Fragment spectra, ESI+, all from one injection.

Spectrum(Id="F1", Pepmass=297.2275, Z="1+", moz=np.array([149.117,117.091,131.107]), i=np.array([1.000,0.361,0.328]), annotation=["C7H17O3+","C6H13O2+","C7H15O2+"])
Interpretation: Composition C14H33O6+; not identified further. Retention 3.2 min.

Spectrum(Id="F2", Pepmass=223.1542, Z="1+", moz=np.array([89.060,205.133,147.102,107.070,103.075,165.113,149.024,205.103,87.044]), i=np.array([1.000,0.113,0.087,0.087,0.084,0.052,0.048,0.046,0.040]), annotation=["C4H9O2+","","C7H15O3+ loss of C3H8O2","C4H11O3+","C5H11O2+","C7H17O4+ loss of C3H6O","","","C4H7O2+"])
Interpretation: Likely formula C10H22O5 ([M+H]+, ion C10H23O5+). Retention 3.2 min.
Ranked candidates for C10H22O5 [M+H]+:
  CC(O)COC(C)COCCOCCO (in silico), p=0.16
  2-[2-[2-(2-hydroxyethoxy)ethoxy]propoxy]propan-1-ol, CC(CO)OCC(C)OCCOCCO, p=0.08
  CC(CO)OC(C)COCCOCCO (in silico), p=0.03
  not listed, p=0.73

Spectrum(Id="F3", Pepmass=309.1448, Z="1+", moz=np.array([309.145,291.134,265.154,247.145,180.102,263.138,273.122,292.118,291.096,134.096,245.127,246.112,202.123,230.118,291.171,229.135,124.076,248.128,189.090,173.096,218.118,203.106]), i=np.array([1.000,0.426,0.214,0.169,0.143,0.117,0.115,0.110,0.106,0.089,0.078,0.072,0.069,0.068,0.062,0.061,0.055,0.052,0.051,0.045,0.045,0.044]), annotation=["C15H21N2O5+ (precursor)","C15H19N2O4+ loss of H2O","C14H21N2O3+ loss of CO2","C14H19N2O2+ loss of CH2O3","C10H14NO2+","","","C15H18NO5+ loss of NH3","","C9H12N+","","C14H16NO3+ loss of CH5NO2","C13H16NO+","C14H16NO2+ loss of CH5NO3","","C14H17N2O+ loss of CH4O4","C7H10NO+","C14H18NO3+ loss of CH3NO2","C12H13O2+","C12H13O+","C13H16NO2+ loss of C2H5NO3","C13H15O2+"])
Interpretation: Composition C15H21N2O5+; not identified further. Retention 3.2 min.

Spectrum(Id="F4", Pepmass=293.1498, Z="1+", moz=np.array([293.150,275.139,147.092,275.104,206.104,136.076,122.060,276.124,247.146,99.044,248.127,124.076,220.121,145.101,247.106,169.086,261.124,111.044,257.128,119.086,207.114,249.158]), i=np.array([1.000,0.193,0.095,0.079,0.052,0.045,0.041,0.035,0.032,0.030,0.027,0.024,0.024,0.021,0.021,0.019,0.018,0.017,0.017,0.017,0.017,0.017]), annotation=["C15H21N2O4+ (precursor)","C15H19N2O3+ loss of H2O","C9H11N2+","","C11H14N2O2+•","C8H10NO+","C7H8NO+","C15H18NO4+ loss of NH3","","C5H7O2+","C14H18NO3+ loss of CH3NO","C7H10NO+","C12H16N2O2+•","C11H13+","","C9H13O3+","C14H17N2O3+ loss of CH4O","C6H7O2+","C15H17N2O2+ loss of 2 H2O","C9H11+","C11H15N2O2+ loss of C4H6O2",""])
Interpretation: Composition C15H21N2O4+; not identified further. Retention 3.3 min.

Spectrum(Id="F5", Pepmass=166.1440, Z="1+", moz=np.array([149.117,131.107,117.091,148.075,138.091,148.112]), i=np.array([1.000,0.576,0.109,0.064,0.049,0.043]), annotation=["C7H17O3+ loss of NH3","C7H15O2+ loss of H2O + NH3","C6H13O2+ loss of CH7NO","","",""])
Interpretation: Likely formula C7H16O3 ([M+NH4]+, ion C7H20NO3+). Retention 3.3 min.

Spectrum(Id="F6", Pepmass=221.1287, Z="1+", moz=np.array([221.129,203.118,174.079,175.087]), i=np.array([1.000,0.610,0.158,0.092]), annotation=["C12H17N2O2+ (precursor)","C12H15N2O+ loss of H2O","C10H10N2O+•","C10H11N2O+ loss of C2H6O"])
Interpretation: Likely formula C12H16N2O2 ([M+H]+, ion C12H17N2O2+). Retention 3.3 min.

Spectrum(Id="F7", Pepmass=210.1702, Z="1+", moz=np.array([117.091,193.144,164.107,84.081,192.102,117.055,192.138,175.133,192.065,151.075,109.065,166.050,99.081]), i=np.array([1.000,0.313,0.251,0.192,0.178,0.126,0.109,0.081,0.057,0.052,0.045,0.042,0.040]), annotation=["C6H13O2+ loss of C3H11NO2","C9H21O4+ loss of NH3","","","","","","C9H19O3+ loss of H2O + NH3","","","C7H9O+","","C6H11O+"])
Interpretation: Likely formula C9H20O4 ([M+NH4]+, ion C9H24NO4+). Retention 3.4 min.

Spectrum(Id="F8", Pepmass=193.1435, Z="1+", moz=np.array([117.091,193.143,120.053,99.081,119.049]), i=np.array([1.000,0.257,0.194,0.111,0.105]), annotation=["C6H13O2+ loss of C3H8O2","C9H21O4+ (precursor)","","C6H11O+ loss of C3H10O3",""])
Interpretation: Likely formula C9H20O4 ([M+H]+, ion C9H21O4+). Retention 3.5 min.
Ranked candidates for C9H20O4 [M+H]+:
  3-[3-(3-hydroxypropoxy)propoxy]propan-1-ol, OCCCOCCCOCCCO, p=0.06
  1-[2-(2-hydroxypropoxy)propoxy]propan-2-ol, CC(O)COCC(C)OCC(C)O, p=0.06
  2-[2-(2-hydroxypropoxy)propoxy]propan-1-ol, CC(O)COC(C)COC(C)CO, p=0.04
  2-[1-(2-hydroxypropoxy)propan-2-yloxy]propan-1-ol, CC(O)COCC(C)OC(C)CO, p=0.04
  not listed, p=0.80

Spectrum(Id="F9", Pepmass=223.1543, Z="1+", moz=np.array([89.060,117.091,133.086,223.153]), i=np.array([1.000,0.788,0.270,0.083]), annotation=["C4H9O2+","C6H13O2+","C6H13O3+ loss of C4H10O2","C10H23O5+ (precursor)"])
Interpretation: Composition C10H23O5+; not identified further. Class: Organooxygen compounds. Retention 3.6 min.

Spectrum(Id="F10", Pepmass=192.1384, Z="1+", moz=np.array([119.049,192.138,101.060,100.076]), i=np.array([1.000,0.818,0.165,0.064]), annotation=["C8H7O+ loss of C4H11N","C12H18NO+ (precursor)","","C5H10NO+ loss of C7H8"])
Interpretation: Composition C12H18NO+; not identified further. Retention 3.6 min.

Spectrum(Id="F11", Pepmass=267.1804, Z="1+", moz=np.array([89.060,133.086,99.080,151.097,249.128,87.044,81.070,103.075,249.164,209.138,250.107,161.096,221.132]), i=np.array([1.000,0.744,0.234,0.158,0.110,0.075,0.071,0.065,0.062,0.048,0.043,0.041,0.040]), annotation=["C4H9O2+","C6H13O3+","C6H11O+","C6H15O4+","","C4H7O2+","C6H9+","C5H11O2+","","C9H21O5+ loss of C3H6O","","",""])
Interpretation: Likely formula C12H26O6 ([M+H]+, ion C12H27O6+). Retention 3.6 min.

Spectrum(Id="F12", Pepmass=293.1500, Z="1+", moz=np.array([293.150,275.139,247.144,229.135,257.129,261.123,276.123,248.128,275.104]), i=np.array([1.000,0.624,0.060,0.052,0.031,0.030,0.029,0.026,0.026]), annotation=["C15H21N2O4+ (precursor)","C15H19N2O3+ loss of H2O","C14H19N2O2+ loss of CH2O2","","C15H17N2O2+ loss of 2 H2O","C14H17N2O3+ loss of CH4O","C15H18NO4+ loss of NH3","C14H18NO3+ loss of CH3NO",""])
Interpretation: Composition C15H21N2O4+; not identified further. Retention 3.6 min.

Spectrum(Id="F13", Pepmass=267.1806, Z="1+", moz=np.array([89.060,231.149,103.075,147.102,249.160,133.086,151.097,203.155,101.060,249.126,250.107,222.112,117.091]), i=np.array([1.000,0.606,0.490,0.410,0.368,0.232,0.124,0.122,0.116,0.053,0.047,0.044,0.043]), annotation=["C4H9O2+","","C5H11O2+","C7H15O3+","","C6H13O3+","C6H15O4+","","C5H9O2+","","","","C6H13O2+"])
Interpretation: Likely formula C12H26O6 ([M+H]+, ion C12H27O6+). Class: Organooxygen compounds. Retention 3.7 min.

Spectrum(Id="F14", Pepmass=306.1703, Z="1+", moz=np.array([306.170,274.144,288.160,256.133,96.082,228.139,260.165,205.086,214.087,253.107,173.060,271.118,288.125,177.091,119.087,191.071,273.136,143.086,228.105,270.149,200.143,238.123]), i=np.array([1.000,0.230,0.179,0.130,0.116,0.094,0.054,0.039,0.026,0.024,0.024,0.021,0.017,0.016,0.014,0.013,0.013,0.013,0.012,0.011,0.010,0.010]), annotation=["C17H24NO4+ (precursor)","C16H20NO3+ loss of CH4O","C17H22NO3+ loss of H2O","C16H18NO2+ loss of CH6O2","","C15H18NO+ loss of C2H6O3","C16H22NO2+ loss of CH2O2","C12H13O3+","","","C11H9O2+","","","C11H13O2+","","C11H11O3+","","C11H11+","","C17H20NO2+ loss of 2 H2O","C14H18N+","C16H16NO+ loss of CH8O3"])
Interpretation: Likely formula C17H23NO4 ([M+H]+, ion C17H24NO4+). Retention 3.7 min.

Spectrum(Id="F15", Pepmass=240.1808, Z="1+", moz=np.array([103.075,147.102,223.154]), i=np.array([1.000,0.178,0.125]), annotation=["C5H11O2+ (*CCOCCOC)","C7H15O3+ (*CCOCCOCCOC)","C10H23O5+ loss of NH3"])
Interpretation: C10H22O5, seen as [M+NH4]+; assigned to Tetraglyme, COCCOCCOCCOCCOC. Retention 3.8 min.
Ranked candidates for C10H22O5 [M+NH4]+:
  Tetraglyme, COCCOCCOCCOCCOC, p=0.97
  not listed, p=0.03

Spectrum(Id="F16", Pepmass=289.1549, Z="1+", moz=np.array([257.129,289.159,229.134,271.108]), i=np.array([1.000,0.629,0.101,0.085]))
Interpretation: No annotation. Retention 3.8 min.

Spectrum(Id="F17", Pepmass=169.0862, Z="1+", moz=np.array([111.044,109.065,123.080,169.086,151.075,81.070,85.065,127.075,95.086,95.049,141.091,79.054]), i=np.array([1.000,0.913,0.664,0.371,0.259,0.162,0.133,0.113,0.090,0.075,0.072,0.042]), annotation=["C6H7O2+ loss of C3H6O","C7H9O+ loss of C2H4O2","C8H11O+ loss of CH2O2","C9H13O3+ (precursor)","C9H11O2+ loss of H2O","C6H9+ loss of C3H4O3","","C7H11O2+ loss of C2H2O","","C6H7O+ loss of C3H6O2","","C6H7+ loss of C3H6O3"])
Interpretation: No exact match. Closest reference: 3-hydroxy-4,6-nonadienoic acid, CCC=CC=CC(O)CC(=O)O ([M+H-H2O]+ 153.0910), shifted by +15.9949 (+O). That gives C9H13O3+. The formula is firmer than the structure. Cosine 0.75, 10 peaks. Retention 3.9 min.

Spectrum(Id="F18", Pepmass=400.1605, Z="1+", moz=np.array([365.123,347.113,319.118,383.131,301.107,337.128,273.112,365.162,347.150,301.144,291.123,382.151,329.102,329.139,319.154,400.158,257.118,229.122,259.097,255.101,273.149,231.102]), i=np.array([1.000,0.635,0.602,0.574,0.461,0.443,0.377,0.373,0.368,0.329,0.248,0.227,0.211,0.210,0.209,0.207,0.206,0.201,0.195,0.190,0.182,0.175]), annotation=["C18H21O8+ loss of H2O + NH3","C18H19O7+ loss of 2 H2O + NH3","C17H19O6+ loss of CH7NO3","","C17H17O5+ loss of CH9NO4","C17H21O7+ loss of CH5NO2","C16H17O4+","","","","C16H19O5+","C18H24NO8+ loss of H2O","C18H17O6+ loss of H9NO3","","","C18H26NO9+ (precursor)","C16H17O3+","C15H17O2+","C15H15O4+","C16H15O3+","C17H21O3+","C14H15O3+"])
Interpretation: Composition C18H26NO9+; not identified further. Retention 3.9 min.

Spectrum(Id="F19", Pepmass=328.2336, Z="1+", moz=np.array([89.060,133.086,311.207,147.102,103.075,253.165,191.128,151.097,87.044,195.123,209.139,177.112]), i=np.array([1.000,0.440,0.269,0.219,0.209,0.089,0.068,0.053,0.050,0.049,0.047,0.042]), annotation=["C4H9O2+","C6H13O3+","C14H31O7+ loss of NH3","C7H15O3+","C5H11O2+","C11H25O6+ loss of C3H9NO","","C6H15O4+","C4H7O2+","C8H19O5+","C9H21O5+","C8H17O4+"])
Interpretation: Likely formula C14H30O7 ([M+NH4]+, ion C14H34NO7+). Retention 4.0 min.
Ranked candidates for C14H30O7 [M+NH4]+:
  OCCCOCCOCCOCCOCCOCCCO, p=0.10
  OCCCOCCCOCCOCCOCCOCCO (in silico), p=0.05
  CC(O)COC(C)COCCOCCOCCOCCO (in silico), p=0.04
  not listed, p=0.81

Spectrum(Id="F20", Pepmass=311.2067, Z="1+", moz=np.array([89.060,133.086,103.075,147.102,311.204,247.096,293.145,101.060,294.134,87.044,201.091,293.105,275.129,187.112]), i=np.array([1.000,0.376,0.211,0.203,0.139,0.060,0.058,0.058,0.056,0.056,0.048,0.045,0.044,0.041]), annotation=["C4H9O2+","C6H13O3+","C5H11O2+","C7H15O3+","C14H31O7+ (precursor)","","","C5H9O2+","","C4H7O2+","","","",""])
Interpretation: Likely formula C14H30O7 ([M+H]+, ion C14H31O7+). Retention 4.0 min.

Spectrum(Id="F21", Pepmass=169.0861, Z="1+", moz=np.array([123.080,111.081,95.086,109.101,169.086,109.065,81.070,93.070,151.076,151.112,107.086,99.044,141.091,79.054,105.070,85.065,111.044,123.117,133.101,95.049,99.081]), i=np.array([1.000,0.993,0.686,0.329,0.308,0.202,0.174,0.172,0.154,0.134,0.122,0.121,0.085,0.073,0.067,0.057,0.053,0.053,0.049,0.047,0.042]), annotation=["C8H11O+ loss of CH2O2","C7H11O+ loss of C2H2O2","C7H11+ loss of C2H2O3","","C9H13O3+ (precursor)","C7H9O+ loss of C2H4O2","C6H9+ loss of C3H4O3","C7H9+ loss of C2H4O3","C9H11O2+ loss of H2O","","C8H11+ loss of CH2O3","","C8H13O2+ loss of CO","C6H7+ loss of C3H6O3","","","C6H7O2+ loss of C3H6O","","","C6H7O+ loss of C3H6O2","C6H11O+ loss of C3H2O2"])
Interpretation: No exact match. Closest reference: 3,4-dihydroxyphenylglycol, OCC(O)c1ccc(O)c(O)c1 ([M+H-H2O]+ 153.0546), shifted by +16.0313 (+CH4). That gives C9H13O3+. Treat the relationship as a lead only. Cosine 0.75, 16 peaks. Retention 4.0 min.

Spectrum(Id="F22", Pepmass=311.2068, Z="1+", moz=np.array([89.060,99.081,133.086,143.107,81.070,311.206,87.044,151.097,187.133,293.196,107.070,161.117,83.086,131.107,231.159,79.055,247.096]), i=np.array([1.000,0.900,0.716,0.517,0.393,0.375,0.305,0.216,0.108,0.090,0.087,0.086,0.071,0.059,0.045,0.043,0.040]), annotation=["C4H9O2+","C6H11O+","C6H13O3+","C8H15O2+","C6H9+","C14H31O7+ (precursor)","C4H7O2+","C6H15O4+","","C14H29O6+ loss of H2O","C4H11O3+","C8H17O3+","C6H11+","C7H15O2+","C12H23O4+ loss of C2H8O3","C6H7+",""])
Interpretation: Likely formula C14H30O7 ([M+H]+, ion C14H31O7+). Retention 4.2 min.

Spectrum(Id="F23", Pepmass=167.1069, Z="1+", moz=np.array([109.065,123.080,107.086,85.065,167.107,121.101,149.096,81.070,131.086,125.096,84.960,79.054,93.070,95.086,91.054,97.101,105.070,97.065,121.065,139.112,102.970,107.049]), i=np.array([1.000,0.940,0.937,0.696,0.504,0.459,0.414,0.363,0.358,0.353,0.315,0.300,0.283,0.236,0.212,0.142,0.126,0.089,0.066,0.064,0.058,0.057]), annotation=["C7H9O+ loss of C3H6O","C8H11O+ loss of C2H4O","C8H11+ loss of C2H4O2","C5H9O+ loss of C5H6O","C10H15O2+ (precursor)","C9H13+ loss of CH2O2","C10H13O+ loss of H2O","C6H9+ loss of C4H6O2","C10H11+ loss of 2 H2O","C8H13O+ loss of C2H2O","","C6H7+ loss of C4H8O2","C7H9+ loss of C3H6O2","C7H11+ loss of C3H4O2","C7H7+ loss of C3H8O2","C7H13+ loss of C3H2O2","C8H9+ loss of C2H6O2","C6H9O+ loss of C4H6O","C8H9O+ loss of C2H6O","C9H15O+ loss of CO","","C7H7O+ loss of C3H8O"])
Interpretation: Composition C10H15O2+; not identified further. Retention 4.2 min.

Spectrum(Id="F24", Pepmass=281.1962, Z="1+", moz=np.array([103.075,89.060,147.102,117.091,161.117,263.132,217.122,101.060,189.091,175.112,161.096,217.087,175.076,165.112,235.096,264.124,203.106,147.081,245.117,121.029,133.101,235.134]), i=np.array([1.000,0.881,0.261,0.122,0.118,0.117,0.113,0.107,0.091,0.091,0.089,0.088,0.088,0.087,0.087,0.085,0.084,0.082,0.078,0.078,0.075,0.069]), annotation=["C5H11O2+","C4H9O2+","C7H15O3+","C6H13O2+","C8H17O3+","","","C5H9O2+","","","","","","C7H17O4+","","","","C10H11O+","","","C10H13+",""])
Interpretation: Likely formula C13H28O6 ([M+H]+, ion C13H29O6+). Class: Organooxygen compounds. Retention 4.2 min.

Spectrum(Id="F25", Pepmass=222.1128, Z="1+", moz=np.array([222.113,105.034,129.091,204.102,204.139,194.117,101.060,102.063,177.091,205.086,176.106,115.075,136.112,136.076,178.122,190.121,159.080,111.081,89.060,205.143,204.065]), i=np.array([1.000,0.487,0.220,0.180,0.138,0.128,0.107,0.095,0.083,0.079,0.056,0.049,0.032,0.032,0.032,0.029,0.026,0.025,0.024,0.022,0.022]), annotation=["C12H16NO3+ (precursor)","C7H5O+","C7H13O2+ loss of C5H3NO","C12H14NO2+ loss of H2O","","C11H16NO2+ loss of CO","C5H9O2+","","C11H13O2+ loss of CH3NO","C12H13O3+ loss of NH3","","C6H11O2+","C9H14N+ loss of C3H2O3","C8H10NO+ loss of C4H6O2","C11H16NO+ loss of CO2","","C11H11O+ loss of CH5NO2","C7H11O+","","",""])
Interpretation: Likely formula C12H15NO3 ([M+H]+, ion C12H16NO3+). Retention 4.2 min.
Ranked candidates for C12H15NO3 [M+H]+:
  2-benzamido-3-methylbutanoic acid, CC(C)C(NC(=O)c1ccccc1)C(=O)O, p=0.19
  not listed, p=0.81

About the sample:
Source given for the study: environmental samples
MS platform: Q Exactive
Preparation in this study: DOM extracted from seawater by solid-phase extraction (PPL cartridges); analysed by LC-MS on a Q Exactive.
Sample: method: Q Exactive LC-MS; material: coral reef seawater dissolved organic matter; setting: coral reef; extract: solid-phase extraction (PPL)
Data set: DOM - Curacao Coral Reef
MassIVE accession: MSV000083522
